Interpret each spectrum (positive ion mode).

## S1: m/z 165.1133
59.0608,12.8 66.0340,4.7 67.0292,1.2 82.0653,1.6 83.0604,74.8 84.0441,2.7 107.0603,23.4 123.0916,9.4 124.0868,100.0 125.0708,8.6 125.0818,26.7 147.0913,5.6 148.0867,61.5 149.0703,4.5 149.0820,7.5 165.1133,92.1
Composition C8H13N4+; not identified further. Estimated probability 1.00. Elutes at 616 s.
Peak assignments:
- m/z 165.1133 C8H13N4+ (precursor)
- m/z 149.0820 C7H9N4+ (loss of CH4)
- m/z 148.0867 C8H10N3+ (loss of NH3)
- m/z 125.0818 C5H9N4+ (loss of C3H4)
- m/z 124.0868 C6H10N3+ (loss of C2H3N)
- m/z 123.0916 C7H11N2+ (loss of CH2N2)
- m/z 107.0603 C6H7N2+ (loss of C2H6N2)
- m/z 83.0604 C4H7N2+ (loss of C4H6N2)
- m/z 66.0340 C4H4N+ (loss of C4H9N3)
- m/z 59.0608 C2H7N2+

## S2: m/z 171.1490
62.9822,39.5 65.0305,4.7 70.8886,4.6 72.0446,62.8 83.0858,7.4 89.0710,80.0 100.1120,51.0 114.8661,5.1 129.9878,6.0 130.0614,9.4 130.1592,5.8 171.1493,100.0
C9H19N2O+; most likely C9H18N2O as [M+H]+. No structure assigned. Estimated probability 0.94. Elutes at 666 s.
Peak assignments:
- m/z 171.1493 C9H19N2O+ (precursor)
- m/z 100.1120 C6H14N+ (loss of C3H5NO)
- m/z 89.0710 C3H9N2O+ (loss of C6H10)
- m/z 83.0858 C6H11+ (loss of C3H8N2O)
- m/z 72.0446 C3H6NO+ (loss of C6H13N)

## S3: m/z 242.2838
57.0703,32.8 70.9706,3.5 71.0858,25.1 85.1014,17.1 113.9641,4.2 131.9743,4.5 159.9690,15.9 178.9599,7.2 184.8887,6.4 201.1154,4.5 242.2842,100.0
Composition C16H36N+; not identified further. Likely class: Organonitrogen compounds. Estimated probability 1.00. Elutes at 540 s.
Peak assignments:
- m/z 242.2842 C16H36N+ (precursor)
- m/z 85.1014 C6H13+
- m/z 71.0858 C5H11+
- m/z 57.0703 C4H9+

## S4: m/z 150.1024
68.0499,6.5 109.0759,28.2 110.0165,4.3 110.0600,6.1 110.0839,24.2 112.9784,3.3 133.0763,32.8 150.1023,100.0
Composition C8H12N3+; not identified further. Estimated probability 1.00. Elutes at 672 s.
Peak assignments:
- m/z 150.1023 C8H12N3+ (precursor)
- m/z 133.0763 C8H9N2+ (loss of NH3)
- m/z 109.0759 C6H9N2+ (loss of C2H3N)
- m/z 68.0499 C4H6N+ (loss of C4H6N2)

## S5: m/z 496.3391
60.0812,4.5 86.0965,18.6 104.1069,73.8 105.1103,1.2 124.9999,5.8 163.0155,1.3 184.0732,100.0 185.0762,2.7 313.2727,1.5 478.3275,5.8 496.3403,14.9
[M+H]+ of LPC 16:0, C24H50NO7P (rule-based lipid annotation). Elutes at 495 s.
Peak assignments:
- m/z 496.3403 C24H51NO7P+ (precursor)
- m/z 478.3275 C24H49NO6P+ (loss of H2O)
- m/z 184.0732 C5H15NO4P+
- m/z 124.9999 C2H6O4P+
- m/z 104.1069 C5H14NO+
- m/z 86.0965 C5H12N+
- m/z 60.0812 C3H10N+

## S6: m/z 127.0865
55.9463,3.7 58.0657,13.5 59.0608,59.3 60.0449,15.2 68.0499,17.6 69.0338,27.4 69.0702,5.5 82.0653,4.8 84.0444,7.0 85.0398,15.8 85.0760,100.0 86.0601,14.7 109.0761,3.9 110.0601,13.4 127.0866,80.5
Composition C6H11N2O+; not identified further. Estimated probability 1.00. Elutes at 639 s.
Peak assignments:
- m/z 127.0866 C6H11N2O+ (precursor)
- m/z 110.0601 C6H8NO+ (loss of NH3)
- m/z 86.0601 C4H8NO+ (loss of C2H3N)
- m/z 85.0760 C4H9N2+ (loss of C2H2O)
- m/z 85.0398 C3H5N2O+ (loss of C3H6)
- m/z 84.0444 C4H6NO+ (loss of C2H5N)
- m/z 82.0653 C5H8N+ (loss of CH3NO)
- m/z 69.0702 C5H9+ (loss of CH2N2O)
- m/z 69.0338 C4H5O+ (loss of C2H6N2)
- m/z 68.0499 C4H6N+ (loss of C2H5NO)
- m/z 60.0449 C2H6NO+ (loss of C4H5N)
- m/z 59.0608 C2H7N2+ (loss of C4H4O)
- m/z 58.0657 C3H8N+ (loss of C3H3NO)

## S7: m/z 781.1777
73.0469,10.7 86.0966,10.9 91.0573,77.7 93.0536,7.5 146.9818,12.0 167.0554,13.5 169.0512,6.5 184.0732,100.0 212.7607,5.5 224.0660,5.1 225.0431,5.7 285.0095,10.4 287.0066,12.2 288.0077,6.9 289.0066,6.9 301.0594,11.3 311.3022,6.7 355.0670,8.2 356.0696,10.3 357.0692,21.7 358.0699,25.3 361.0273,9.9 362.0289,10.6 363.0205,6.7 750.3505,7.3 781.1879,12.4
No annotation. Elutes at 626 s.

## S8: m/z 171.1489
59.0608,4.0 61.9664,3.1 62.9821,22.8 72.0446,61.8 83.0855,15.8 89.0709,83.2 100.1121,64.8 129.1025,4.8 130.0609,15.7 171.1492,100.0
C9H19N2O+; most likely C9H18N2O as [M+H]+. No structure assigned. Estimated probability 0.95. Elutes at 636 s.
Peak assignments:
- m/z 171.1492 C9H19N2O+ (precursor)
- m/z 129.1025 C6H13N2O+ (loss of C3H6)
- m/z 100.1121 C6H14N+ (loss of C3H5NO)
- m/z 89.0709 C3H9N2O+ (loss of C6H10)
- m/z 83.0855 C6H11+ (loss of C3H8N2O)
- m/z 72.0446 C3H6NO+ (loss of C6H13N)
- m/z 59.0608 C2H7N2+

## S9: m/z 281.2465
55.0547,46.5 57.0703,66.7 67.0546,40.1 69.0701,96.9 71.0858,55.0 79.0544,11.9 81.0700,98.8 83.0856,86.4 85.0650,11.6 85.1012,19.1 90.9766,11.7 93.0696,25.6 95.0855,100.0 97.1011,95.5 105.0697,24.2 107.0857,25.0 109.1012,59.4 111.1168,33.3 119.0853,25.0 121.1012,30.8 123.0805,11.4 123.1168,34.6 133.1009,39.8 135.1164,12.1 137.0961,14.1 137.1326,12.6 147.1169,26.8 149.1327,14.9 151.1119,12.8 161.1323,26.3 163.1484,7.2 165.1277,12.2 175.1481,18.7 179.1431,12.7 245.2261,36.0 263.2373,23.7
Composition C18H33O2+; not identified further. Likely class: Fatty Acyls. Estimated probability 1.00. Elutes at 602 s.
Peak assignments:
- m/z 263.2373 C18H31O+ (loss of H2O)
- m/z 245.2261 C18H29+ (loss of 2 H2O)
- m/z 179.1431 C12H19O+
- m/z 165.1277 C11H17O+
- m/z 163.1484 C12H19+
- m/z 151.1119 C10H15O+
- m/z 149.1327 C11H17+
- m/z 147.1169 C11H15+
- m/z 137.1326 C10H17+
- m/z 137.0961 C9H13O+
- m/z 135.1164 C10H15+
- m/z 133.1009 C10H13+
- m/z 123.1168 C9H15+
- m/z 123.0805 C8H11O+
- m/z 121.1012 C9H13+
- m/z 119.0853 C9H11+
- m/z 111.1168 C8H15+
- m/z 109.1012 C8H13+
- m/z 107.0857 C8H11+
- m/z 105.0697 C8H9+
- m/z 97.1011 C7H13+
- m/z 95.0855 C7H11+
- m/z 93.0696 C7H9+
- m/z 85.1012 C6H13+
- m/z 85.0650 C5H9O+
- m/z 83.0856 C6H11+
- m/z 81.0700 C6H9+
- m/z 79.0544 C6H7+
- m/z 71.0858 C5H11+
- m/z 69.0701 C5H9+
- m/z 67.0546 C5H7+
- m/z 57.0703 C4H9+
- m/z 55.0547 C4H7+

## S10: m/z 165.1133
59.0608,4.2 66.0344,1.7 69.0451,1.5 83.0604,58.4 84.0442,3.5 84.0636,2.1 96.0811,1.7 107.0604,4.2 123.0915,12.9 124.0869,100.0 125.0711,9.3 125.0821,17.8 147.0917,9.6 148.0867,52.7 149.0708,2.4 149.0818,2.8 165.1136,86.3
Composition C8H13N4+; not identified further. Estimated probability 1.00. Elutes at 647 s.
Peak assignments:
- m/z 165.1136 C8H13N4+ (precursor)
- m/z 148.0867 C8H10N3+ (loss of NH3)
- m/z 125.0821 C5H9N4+ (loss of C3H4)
- m/z 124.0869 C6H10N3+ (loss of C2H3N)
- m/z 123.0915 C7H11N2+ (loss of CH2N2)
- m/z 107.0604 C6H7N2+ (loss of C2H6N2)
- m/z 83.0604 C4H7N2+ (loss of C4H6N2)
- m/z 59.0608 C2H7N2+

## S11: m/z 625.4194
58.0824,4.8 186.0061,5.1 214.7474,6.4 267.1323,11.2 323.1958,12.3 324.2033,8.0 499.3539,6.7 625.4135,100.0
Unknown. Elutes at 619 s.

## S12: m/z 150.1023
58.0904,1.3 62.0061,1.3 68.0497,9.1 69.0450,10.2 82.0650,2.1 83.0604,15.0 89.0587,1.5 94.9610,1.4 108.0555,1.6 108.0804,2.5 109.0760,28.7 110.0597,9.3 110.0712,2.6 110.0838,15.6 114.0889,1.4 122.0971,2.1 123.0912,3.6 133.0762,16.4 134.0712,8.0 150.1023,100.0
Composition C8H12N3+; not identified further. Estimated probability 1.00. Elutes at 637 s.
Peak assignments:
- m/z 150.1023 C8H12N3+ (precursor)
- m/z 134.0712 C7H8N3+ (loss of CH4)
- m/z 133.0762 C8H9N2+ (loss of NH3)
- m/z 123.0912 C7H11N2+ (loss of HCN)
- m/z 110.0712 C5H8N3+ (loss of C3H4)
- m/z 109.0760 C6H9N2+ (loss of C2H3N)
- m/z 108.0804 C7H10N+ (loss of CH2N2)
- m/z 108.0555 C5H6N3+ (loss of C3H6)
- m/z 83.0604 C4H7N2+ (loss of C4H5N)
- m/z 82.0650 C5H8N+ (loss of C3H4N2)
- m/z 69.0450 C3H5N2+ (loss of C5H7N)
- m/z 68.0497 C4H6N+ (loss of C4H6N2)

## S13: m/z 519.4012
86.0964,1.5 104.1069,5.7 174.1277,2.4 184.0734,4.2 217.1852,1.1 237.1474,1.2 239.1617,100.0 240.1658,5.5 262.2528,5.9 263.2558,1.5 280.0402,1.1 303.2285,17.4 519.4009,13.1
No annotation. Elutes at 587 s.

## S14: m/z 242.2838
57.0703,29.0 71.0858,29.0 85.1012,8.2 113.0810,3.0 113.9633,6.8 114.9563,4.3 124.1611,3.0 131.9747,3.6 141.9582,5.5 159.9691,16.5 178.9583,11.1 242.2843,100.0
Composition C16H36N+; not identified further. Estimated probability 1.00. Elutes at 509 s.
Peak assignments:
- m/z 242.2843 C16H36N+ (precursor)
- m/z 85.1012 C6H13+
- m/z 71.0858 C5H11+
- m/z 57.0703 C4H9+

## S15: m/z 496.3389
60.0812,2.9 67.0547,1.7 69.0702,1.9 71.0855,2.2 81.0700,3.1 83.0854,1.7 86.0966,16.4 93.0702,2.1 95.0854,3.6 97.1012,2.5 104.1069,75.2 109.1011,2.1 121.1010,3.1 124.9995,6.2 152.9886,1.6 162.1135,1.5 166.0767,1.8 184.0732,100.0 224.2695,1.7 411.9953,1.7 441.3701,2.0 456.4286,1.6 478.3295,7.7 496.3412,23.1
Level 3: LPC 16:0 | C24H50NO7P | [M+H]+. Elutes at 550 s.
Peak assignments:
- m/z 496.3412 C24H51NO7P+ (precursor)
- m/z 478.3295 C24H49NO6P+ (loss of H2O)
- m/z 184.0732 C5H15NO4P+
- m/z 124.9995 C2H6O4P+
- m/z 104.1069 C5H14NO+
- m/z 86.0966 C5H12N+

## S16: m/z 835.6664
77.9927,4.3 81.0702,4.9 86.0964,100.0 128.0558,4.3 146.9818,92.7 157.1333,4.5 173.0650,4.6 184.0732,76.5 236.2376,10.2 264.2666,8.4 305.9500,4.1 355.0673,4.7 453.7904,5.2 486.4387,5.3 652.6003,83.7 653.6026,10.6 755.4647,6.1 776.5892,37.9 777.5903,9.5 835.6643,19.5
C47H93N2NaO6P+; most likely C47H93N2O6P as [M+Na]+. No structure assigned. Likely class: Sphingolipids. Estimated probability 0.96. Elutes at 588 s.
Peak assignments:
- m/z 835.6643 C47H93N2NaO6P+ (precursor)
- m/z 776.5892 C44H84NNaO6P+ (loss of C3H9N)
- m/z 264.2666 C16H35NNa+
- m/z 236.2376 C16H30N+
- m/z 157.1333 C8H17N2O+
- m/z 146.9818 C2H5NaO4P+
- m/z 86.0964 C5H12N+
- m/z 81.0702 C6H9+

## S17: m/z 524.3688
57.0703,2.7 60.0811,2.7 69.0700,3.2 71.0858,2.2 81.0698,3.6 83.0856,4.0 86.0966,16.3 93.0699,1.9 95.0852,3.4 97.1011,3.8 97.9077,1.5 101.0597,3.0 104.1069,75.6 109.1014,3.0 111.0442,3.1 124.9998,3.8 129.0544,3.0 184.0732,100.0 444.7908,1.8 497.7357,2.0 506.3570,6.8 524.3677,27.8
Fragments are those of a lysophosphatidylcholine. Mass fits LPC 18:0, C26H54NO7P, as [M+H]+. The spectrum gives chain length, not branching or attachment site. Elutes at 557 s.
Peak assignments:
- m/z 524.3677 C26H55NO7P+ (precursor)
- m/z 184.0732 C5H15NO4P+
- m/z 104.1069 C5H14NO+
- m/z 86.0966 C5H12N+

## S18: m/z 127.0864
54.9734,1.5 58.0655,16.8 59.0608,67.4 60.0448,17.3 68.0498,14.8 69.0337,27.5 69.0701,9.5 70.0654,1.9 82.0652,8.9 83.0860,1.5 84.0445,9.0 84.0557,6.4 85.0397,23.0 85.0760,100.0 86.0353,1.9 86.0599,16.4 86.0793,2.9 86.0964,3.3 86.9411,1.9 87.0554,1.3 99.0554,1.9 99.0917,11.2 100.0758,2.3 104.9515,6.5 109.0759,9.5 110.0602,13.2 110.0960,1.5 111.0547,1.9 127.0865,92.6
Composition C6H11N2O+; not identified further. Estimated probability 1.00. Elutes at 609 s.
Peak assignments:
- m/z 127.0865 C6H11N2O+ (precursor)
- m/z 110.0602 C6H8NO+ (loss of NH3)
- m/z 109.0759 C6H9N2+ (loss of H2O)
- m/z 99.0917 C5H11N2+ (loss of CO)
- m/z 86.0599 C4H8NO+ (loss of C2H3N)
- m/z 85.0760 C4H9N2+ (loss of C2H2O)
- m/z 85.0397 C3H5N2O+ (loss of C3H6)
- m/z 84.0445 C4H6NO+ (loss of C2H5N)
- m/z 82.0652 C5H8N+ (loss of CH3NO)
- m/z 69.0701 C5H9+ (loss of CH2N2O)
- m/z 69.0337 C4H5O+ (loss of C2H6N2)
- m/z 68.0498 C4H6N+ (loss of C2H5NO)
- m/z 60.0448 C2H6NO+ (loss of C4H5N)
- m/z 59.0608 C2H7N2+ (loss of C4H4O)
- m/z 58.0655 C3H8N+ (loss of C3H3NO)

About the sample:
Organism: Homo sapiens
Acquired on: Q Exactive
Method: Kinetex 1.3 um C18
Extract: 80% ethanol
Material: serum (NIST SRM 1950)
Dose: dilution factor 1
Project: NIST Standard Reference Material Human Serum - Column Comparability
